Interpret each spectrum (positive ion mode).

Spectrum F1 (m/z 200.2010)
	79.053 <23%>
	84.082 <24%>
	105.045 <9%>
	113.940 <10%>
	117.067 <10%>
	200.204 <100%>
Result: Not annotated. Retention 3.8 min.

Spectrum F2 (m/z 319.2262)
	79.054 <78%> <C6H7+>
	81.070 <62%> <C6H9+>
	91.054 <100%> <C7H7+>
	93.070 <46%> <C7H9+>
	95.084 <32%>
	105.048 <34%>
	105.070 <38%> <C8H9+>
	107.086 <32%> <C8H11+>
	117.070 <47%> <C9H9+>
	119.086 <38%> <C9H11+>
	129.067 <52%>
	133.102 <32%>
	145.099 <47%>
	187.115 <27%>
Result: The ion is C20H31O3+. Retention 3.4 min.

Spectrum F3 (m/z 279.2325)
	79.054 <62%> <C6H7+>
	81.070 <100%> <C6H9+>
	83.086 <9%> <C6H11+>
	91.052 <30%>
	93.070 <38%> <C7H9+>
	95.048 <14%>
	95.085 <70%> <C7H11+>
	105.046 <12%>
	105.071 <15%> <C8H9+>
	107.049 <10%> <C7H7O+>
	119.086 <12%> <C9H11+>
	123.081 <15%> <C8H11O+>
	145.103 <15%>
	279.232 <12%> <precursor>
Result: The ion is C18H31O2+. Retention 3.4 min.

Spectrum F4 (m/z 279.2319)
	77.041 <10%>
	79.054 <66%> <C6H7+>
	81.069 <100%> <C6H9+>
	91.054 <47%> <C7H7+>
	93.070 <27%> <C7H9+>
	95.084 <29%>
	103.054 <10%> <C8H7+>
	105.041 <11%>
	105.070 <10%> <C8H9+>
	117.070 <15%> <C9H9+>
	119.083 <11%>
	136.930 <9%>
	163.150 <14%>
	191.141 <10%>
Result: The ion is C18H31O2+. Retention 3.4 min.

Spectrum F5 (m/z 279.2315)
	79.053 <28%> <C6H7+>
	81.032 <25%>
	81.069 <100%> <C6H9+>
	82.071 <21%>
	91.054 <38%> <C7H7+>
	93.070 <33%> <C7H9+>
	95.085 <58%> <C7H11+>
	105.045 <13%>
	107.086 <11%> <C8H11+>
	121.101 <13%> <C9H13+>
	149.135 <13%>
	165.125 <10%>
	233.133 <11%>
	279.233 <17%> <precursor>
Result: The ion is C18H31O2+. Retention 3.9 min.

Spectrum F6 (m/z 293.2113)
	79.054 <100%> <C6H7+>
	81.033 <70%> <C5H5O+>
	81.069 <87%> <C6H9+>
	83.049 <24%> <C5H7O+>
	91.054 <44%> <C7H7+>
	93.070 <68%> <C7H9+>
	95.048 <48%>
	95.085 <36%> <C7H11+>
	105.070 <20%> <C8H9+>
	121.064 <22%>
	151.112 <27%> <C10H15O+>
	179.146 <18%>
	277.216 <62%>
	293.213 <59%> <precursor>
Result: The ion is C18H29O3+. Retention 3.7 min.

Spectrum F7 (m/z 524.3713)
	86.096 <58%> <C5H12N+>
	87.100 <3%>
	95.085 <2%>
	98.984 <10%> <H4O4P+>
	104.107 <28%> <C5H14NO+>
	125.000 <47%> <C2H6O4P+>
	166.062 <2%>
	184.074 <100%> <C5H15NO4P+>
	185.077 <5%>
	258.111 <2%>
	339.293 <1%>
	341.305 <2%>
	522.356 <6%>
	524.370 <12%> <precursor>
Result: Lipid: LPC 18:0 (C26H54NO7P, [M+H]+). Retention 3.7 min.

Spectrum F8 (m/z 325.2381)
	79.054 <57%> <C6H7+>
	81.069 <53%> <C6H9+>
	91.054 <61%> <C7H7+>
	93.069 <39%> <C7H9+>
	95.048 <28%> <C6H7O+>
	95.085 <23%> <C7H11+>
	97.103 <21%>
	105.046 <22%>
	105.071 <29%> <C8H9+>
	107.086 <25%> <C8H11+>
	119.086 <23%> <C9H11+>
	121.066 <29%>
	293.212 <100%> <C18H29O3+ loss of CH4O>
	294.218 <22%>
Result: The ion is C19H33O4+. Retention 3.7 min.

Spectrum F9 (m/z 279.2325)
	79.054 <76%> <C6H7+>
	80.057 <11%>
	81.070 <100%> <C6H9+>
	83.049 <11%> <C5H7O+>
	83.085 <16%> <C6H11+>
	91.055 <51%> <C7H7+>
	93.070 <45%> <C7H9+>
	95.085 <60%> <C7H11+>
	105.044 <38%>
	105.070 <22%> <C8H9+>
	109.103 <12%>
	145.101 <10%> <C11H13+>
	149.021 <15%>
	279.232 <14%> <precursor>
Result: The ion is C18H31O2+. Retention 3.7 min.

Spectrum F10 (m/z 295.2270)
	79.054 <100%> <C6H7+>
	81.069 <71%> <C6H9+>
	91.054 <65%> <C7H7+>
	93.069 <81%> <C7H9+>
	95.049 <34%> <C6H7O+>
	95.086 <77%> <C7H11+>
	105.044 <40%>
	105.069 <43%> <C8H9+>
	107.086 <29%> <C8H11+>
	121.065 <31%> <C8H9O+>
	151.113 <44%> <C10H15O+>
	179.143 <46%> <C12H19O+>
	277.218 <51%>
	293.211 <86%>
Result: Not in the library, but it fragments like 8-[3-oxo-2-[(E)-pent-2-enyl]cyclopenten-1-yl]octanoic acid (CCC=CCC1=C(CCCCCCCC(=O)O)CCC1=O) offset by +2.0157 = +H2. 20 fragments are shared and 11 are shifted. Likely C18H30O3, observed as [M+H]+. The link is tentative. Retention 3.5 min.

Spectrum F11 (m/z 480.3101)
	83.086 <5%> <C6H11+>
	86.096 <100%> <C5H12N+>
	87.100 <4%>
	98.984 <26%> <H4O4P+>
	104.107 <75%> <C5H14NO+>
	125.000 <88%> <C2H6O4P+>
	166.062 <11%> <C5H13NO3P+>
	181.025 <10%> <C5H10O5P+>
	184.074 <71%> <C5H15NO4P+>
	185.078 <5%>
	240.099 <9%> <C8H19NO5P+>
	308.296 <5%> <C20H38NO+>
	339.290 <21%> <C21H39O3+>
	340.292 <5%>
Result: The ion is C23H47NO7P+. Likely class: Glycerophospholipids. Retention 3.5 min.

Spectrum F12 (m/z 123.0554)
	78.034 <15%> <C5H4N+ loss of CH3NO>
	79.037 <1%>
	80.050 <82%> <C5H6N+ loss of HNCO>
	81.052 <5%>
	81.072 <1%>
	95.059 <3%>
	96.045 <9%> <C5H6NO+ loss of HCN>
	105.045 <2%>
	106.028 <4%> <C6H4NO+ loss of NH3>
	123.056 <100%> <precursor>
Result: Best structure, with high confidence: Nicotinamide, NC(=O)c1cccnc1 (C6H6N2O, [M+H]+). Likely class: Pyridines and derivatives. Retention 3.5 min.
Chance of each structure for C6H6N2O [M+H]+: Nicotinamide, NC(=O)c1cccnc1: 91%; other: 9%

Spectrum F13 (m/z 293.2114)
	79.054 <23%> <C6H7+>
	81.070 <10%> <C6H9+>
	91.054 <22%> <C7H7+>
	93.071 <11%> <C7H9+>
	95.048 <15%> <C6H7O+>
	105.044 <9%>
	105.070 <12%> <C8H9+>
	107.048 <16%> <C7H7O+>
	108.057 <10%> <C7H8O+•>
	109.063 <6%>
	121.065 <32%> <C8H9O+>
	151.112 <12%> <C10H15O+>
	165.128 <8%> <C11H17O+>
	293.211 <100%> <precursor>
Result: The ion is C18H29O3+. Retention 3.3 min.

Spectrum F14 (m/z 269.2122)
	79.055 <100%> <C6H7+>
	81.070 <56%> <C6H9+>
	83.050 <16%> <C5H7O+>
	91.055 <30%> <C7H7+>
	93.071 <36%> <C7H9+>
	95.051 <15%>
	95.087 <48%>
	105.069 <24%> <C8H9+>
	107.085 <25%> <C8H11+>
	121.100 <15%> <C9H13+>
	125.094 <15%>
	155.109 <40%>
	223.205 <17%> <C15H27O+ loss of CH2O2>
	251.203 <40%>
Result: The ion is C16H29O3+. Retention 3.4 min.

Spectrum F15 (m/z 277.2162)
	79.054 <90%> <C6H7+>
	80.057 <18%>
	81.034 <53%> <C5H5O+>
	81.070 <89%> <C6H9+>
	91.053 <100%> <C7H7+>
	93.069 <44%>
	95.050 <18%> <C6H7O+>
	95.085 <52%> <C7H11+>
	105.044 <46%>
	107.087 <16%> <C8H11+>
	121.102 <21%> <C9H13+>
	135.115 <20%>
	147.117 <20%> <C11H15+>
	277.217 <41%> <precursor>
Result: The ion is C18H29O2+. Retention 3.9 min.

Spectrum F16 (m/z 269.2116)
	79.055 <60%> <C6H7+>
	80.061 <17%>
	81.070 <100%> <C6H9+>
	91.055 <24%>
	93.070 <70%> <C7H9+>
	95.085 <35%> <C7H11+>
	99.042 <20%>
	107.087 <18%>
	109.101 <17%> <C8H13+>
	111.078 <25%>
	155.106 <71%> <C9H15O2+>
	163.117 <19%>
	223.208 <22%>
	251.199 <32%> <C16H27O2+ loss of H2O>
Result: The ion is C16H29O3+. Retention 3.4 min.

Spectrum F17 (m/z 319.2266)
	79.055 <99%> <C6H7+>
	81.070 <48%> <C6H9+>
	91.054 <100%> <C7H7+>
	93.070 <23%> <C7H9+>
	95.048 <27%>
	95.085 <25%> <C7H11+>
	105.046 <29%>
	105.069 <42%>
	107.049 <25%> <C7H7O+>
	107.086 <24%> <C8H11+>
	109.098 <23%>
	117.068 <25%>
	129.069 <34%> <C10H9+>
	131.086 <23%> <C10H11+>
Result: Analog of androstanedione (CC12CCC3C(CCC4CC(=O)CCC43C)C1CCC2=O); mass difference +30.0106, +CH2O. (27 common, 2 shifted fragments) Ion C20H31O3+, neutral C20H30O3. Treat the relationship as a lead only. Retention 3.3 min.

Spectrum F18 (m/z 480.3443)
	81.070 <4%> <C6H9+>
	86.097 <98%> <C5H12N+>
	87.101 <6%>
	98.984 <27%> <H4O4P+>
	104.107 <60%> <C5H14NO+>
	123.055 <5%>
	125.000 <100%> <C2H6O4P+>
	166.062 <11%> <C5H13NO3P+>
	181.027 <8%>
	184.073 <63%> <C5H15NO4P+>
	240.099 <7%> <C8H19NO5P+>
	339.290 <10%> <C21H39O3+>
	340.295 <4%>
	480.344 <30%> <precursor>
Result: Likely formula C24H50NO6P ([M+H]+, ion C24H51NO6P+). Likely class: Glycerophospholipids. Retention 3.5 min.

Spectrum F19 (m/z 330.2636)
	79.054 <66%> <C6H7+>
	81.069 <100%> <C6H9+>
	83.050 <33%> <C5H7O+>
	83.085 <20%> <C6H11+>
	91.054 <56%> <C7H7+>
	93.070 <42%> <C7H9+>
	95.050 <23%> <C6H7O+>
	95.085 <33%> <C7H11+>
	105.046 <31%>
	105.069 <27%> <C8H9+>
	107.086 <20%> <C8H11+>
	109.100 <27%>
	119.085 <24%> <C9H11+>
	277.218 <25%> <C18H29O2+ loss of 2 H2O + NH3>
Result: Likely formula C18H32O4 ([M+NH4]+, ion C18H36NO4+). Retention 3.3 min.

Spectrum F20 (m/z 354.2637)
	79.054 <57%> <C6H7+>
	81.069 <38%> <C6H9+>
	91.055 <55%> <C7H7+>
	93.071 <45%> <C7H9+>
	95.084 <21%>
	100.112 <30%> <C6H14N+>
	105.045 <24%>
	105.069 <24%> <C8H9+>
	131.085 <21%> <C10H11+>
	274.218 <27%> <C18H28NO+ loss of C2H8O3>
	276.231 <31%> <C18H30NO+ loss of C2H6O3>
	292.230 <17%>
	294.241 <100%> <C18H32NO2+ loss of C2H4O2>
	354.262 <41%> <precursor>
Result: The ion is C20H36NO4+. Retention 3.2 min.

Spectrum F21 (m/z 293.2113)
	79.054 <41%> <C6H7+>
	81.034 <28%> <C5H5O+>
	81.070 <29%> <C6H9+>
	83.050 <18%> <C5H7O+>
	91.054 <17%> <C7H7+>
	95.049 <19%> <C6H7O+>
	95.086 <16%> <C7H11+>
	105.045 <11%>
	105.071 <16%> <C8H9+>
	121.066 <16%> <C8H9O+>
	151.112 <13%> <C10H15O+>
	165.127 <14%> <C11H17O+>
	277.213 <19%>
	293.212 <100%> <precursor>
Result: The ion is C18H29O3+. Retention 3.7 min.

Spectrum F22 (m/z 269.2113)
	79.055 <22%> <C6H7+>
	81.069 <100%> <C6H9+>
	91.055 <19%>
	93.071 <46%> <C7H9+>
	95.049 <18%> <C6H7O+>
	95.085 <23%> <C7H11+>
	105.043 <24%>
	105.068 <14%>
	113.062 <21%>
	121.099 <20%>
	131.084 <14%>
	141.129 <23%>
	154.942 <24%>
	155.107 <55%> <C9H15O2+>
Result: The ion is C16H29O3+. Retention 3.4 min.

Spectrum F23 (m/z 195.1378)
	79.054 <100%> <C6H7+>
	81.070 <93%> <C6H9+>
	83.051 <12%>
	91.056 <23%>
	93.069 <19%>
	95.050 <22%>
	95.085 <39%> <C7H11+>
	97.066 <27%>
	105.044 <20%>
	105.069 <24%> <C8H9+ loss of C4H10O2>
	107.050 <25%> <C7H7O+ loss of C5H12O>
	123.120 <12%>
	135.043 <15%>
	195.140 <42%> <precursor>
Result: The ion is C12H19O2+. Retention 3.3 min.
Chance of each structure for C12H18O2 [M+H]+: Sedanolide, CCCCC1OC(=O)C2=CCCCC21: 34%; 6-(1-hydroxycyclohexyl)cyclohex-2-en-1-one, O=C1C=CCCC1C1(O)CCCCC1: 8%; 6-[(1S,2R)-2-hydroxycyclohexyl]cyclohex-2-en-1-one, O=C1C=CCCC1C1CCCCC1O: 5%; other: 53%

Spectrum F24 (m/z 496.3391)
	81.071 <3%>
	86.060 <5%> <C4H8NO+>
	86.096 <80%> <C5H12N+>
	87.099 <5%>
	98.984 <13%> <H4O4P+>
	104.107 <34%> <C5H14NO+>
	125.000 <65%> <C2H6O4P+>
	143.009 <3%>
	166.063 <2%>
	184.073 <100%> <C5H15NO4P+>
	185.076 <10%>
	478.322 <3%>
	494.319 <3%>
	496.341 <27%> <precursor>
Result: LPC 16:0, C24H50NO7P, [M+H]+; lysophosphatidylcholine by its class-specific fragments. Retention 3.9 min.

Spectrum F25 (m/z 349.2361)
	79.055 <26%> <C6H7+>
	81.033 <21%> <C5H5O+>
	81.070 <30%> <C6H9+>
	91.055 <100%> <C7H7+>
	93.069 <48%> <C7H9+>
	95.087 <28%>
	105.044 <19%>
	105.070 <34%> <C8H9+>
	107.047 <22%>
	117.071 <28%>
	129.069 <38%> <C10H9+>
	159.081 <34%> <C11H11O+>
	347.224 <28%>
	349.235 <92%> <precursor>
Result: The ion is C21H33O4+. Retention 3.5 min.

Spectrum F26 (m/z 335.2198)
	79.055 <13%> <C6H7+>
	81.070 <18%> <C6H9+>
	83.049 <8%> <C5H7O+>
	91.054 <28%> <C7H7+>
	95.086 <11%> <C7H11+>
	105.044 <12%>
	105.069 <12%>
	119.086 <11%> <C9H11+>
	129.069 <9%>
	131.085 <12%> <C10H11+>
	141.070 <12%> <C11H9+>
	155.086 <8%> <C12H11+>
	294.244 <8%>
	335.221 <100%> <precursor>
Result: The ion is C20H31O4+. Retention 3.2 min.

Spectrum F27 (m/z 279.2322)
	79.055 <84%> <C6H7+>
	81.035 <21%>
	81.070 <100%> <C6H9+>
	83.049 <23%> <C5H7O+>
	91.054 <18%> <C7H7+>
	93.070 <58%> <C7H9+>
	95.048 <20%> <C6H7O+>
	95.085 <48%> <C7H11+>
	105.045 <36%>
	105.071 <22%> <C8H9+>
	107.086 <24%> <C8H11+>
	109.101 <21%> <C8H13+>
	149.024 <46%>
	279.231 <16%>
Result: The ion is C18H31O2+. Retention 3.7 min.

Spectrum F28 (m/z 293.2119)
	79.054 <90%> <C6H7+>
	81.034 <63%> <C5H5O+>
	81.070 <54%> <C6H9+>
	83.048 <22%> <C5H7O+>
	91.054 <62%> <C7H7+>
	93.071 <46%>
	95.049 <42%> <C6H7O+>
	95.085 <38%> <C7H11+>
	105.043 <23%>
	105.070 <32%> <C8H9+>
	107.086 <22%> <C8H11+>
	119.085 <21%> <C9H11+>
	277.218 <51%>
	293.212 <100%> <precursor>
Result: The ion is C18H29O3+. Retention 3.7 min.

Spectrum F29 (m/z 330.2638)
	79.054 <100%> <C6H7+>
	81.070 <83%> <C6H9+>
	83.049 <19%> <C5H7O+>
	83.085 <19%> <C6H11+>
	91.054 <57%> <C7H7+>
	93.069 <65%> <C7H9+>
	95.049 <19%> <C6H7O+>
	95.086 <34%> <C7H11+>
	105.044 <24%>
	105.070 <24%> <C8H9+>
	107.085 <19%> <C8H11+>
	119.085 <30%> <C9H11+>
	139.114 <17%>
	295.225 <27%> <C18H31O3+ loss of H2O + NH3>
Result: Likely formula C18H32O4 ([M+NH4]+, ion C18H36NO4+). Retention 3.2 min.

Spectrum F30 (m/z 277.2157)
	77.039 <10%> <C6H5+>
	79.054 <100%> <C6H7+>
	81.033 <73%> <C5H5O+>
	81.069 <84%> <C6H9+>
	91.054 <76%> <C7H7+>
	93.069 <71%>
	95.048 <38%>
	95.085 <35%> <C7H11+>
	105.045 <50%>
	105.069 <22%> <C8H9+>
	107.086 <27%> <C8H11+>
	119.085 <18%> <C9H11+>
	133.102 <13%> <C10H13+>
	277.216 <35%> <precursor>
Result: The ion is C18H29O2+. Retention 3.6 min.

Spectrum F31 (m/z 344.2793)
	79.053 <84%> <C6H7+>
	81.070 <100%> <C6H9+>
	83.049 <35%> <C5H7O+>
	83.086 <49%> <C6H11+>
	91.054 <67%> <C7H7+>
	93.069 <80%> <C7H9+>
	95.085 <60%> <C7H11+>
	97.102 <29%> <C7H13+>
	105.044 <28%>
	105.070 <70%> <C8H9+>
	125.096 <32%> <C8H13O+>
	133.102 <31%> <C10H13+>
	277.218 <32%> <C18H29O2+ loss of CH9NO2>
	309.243 <29%> <C19H33O3+ loss of H2O + NH3>
Result: Likely formula C19H34O4 ([M+NH4]+, ion C19H38NO4+). Retention 3.6 min.

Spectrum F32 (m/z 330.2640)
	79.054 <70%> <C6H7+>
	81.070 <100%> <C6H9+>
	83.049 <24%> <C5H7O+>
	83.085 <19%> <C6H11+>
	91.054 <68%> <C7H7+>
	93.070 <56%> <C7H9+>
	95.085 <44%> <C7H11+>
	105.071 <44%>
	107.085 <18%> <C8H11+>
	109.101 <25%> <C8H13+>
	117.070 <19%> <C9H9+>
	119.085 <30%> <C9H11+>
	133.101 <18%> <C10H13+>
	277.214 <22%>
Result: Likely formula C18H32O4 ([M+NH4]+, ion C18H36NO4+). Retention 3.2 min.

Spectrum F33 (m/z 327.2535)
	79.055 <97%> <C6H7+>
	81.070 <100%> <C6H9+>
	91.054 <60%> <C7H7+>
	93.070 <63%> <C7H9+>
	95.050 <42%>
	95.085 <25%> <C7H11+>
	105.045 <35%>
	105.070 <53%> <C8H9+>
	107.086 <25%> <C8H11+>
	109.102 <43%> <C8H13+>
	117.072 <48%>
	131.085 <29%> <C10H11+>
	155.106 <42%> <C9H15O2+>
	293.211 <37%> <C18H29O3+ loss of CH6O>
Result: The ion is C19H35O4+. Retention 3.7 min.

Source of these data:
Organism or sample type: Mus musculus
MS platform: maXis
Study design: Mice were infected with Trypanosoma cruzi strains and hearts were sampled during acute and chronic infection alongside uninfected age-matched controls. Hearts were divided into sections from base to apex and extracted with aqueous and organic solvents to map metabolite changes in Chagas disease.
This injection: health: chronic Trypanosoma cruzi infection (Chagas disease); material: heart tissue
Project: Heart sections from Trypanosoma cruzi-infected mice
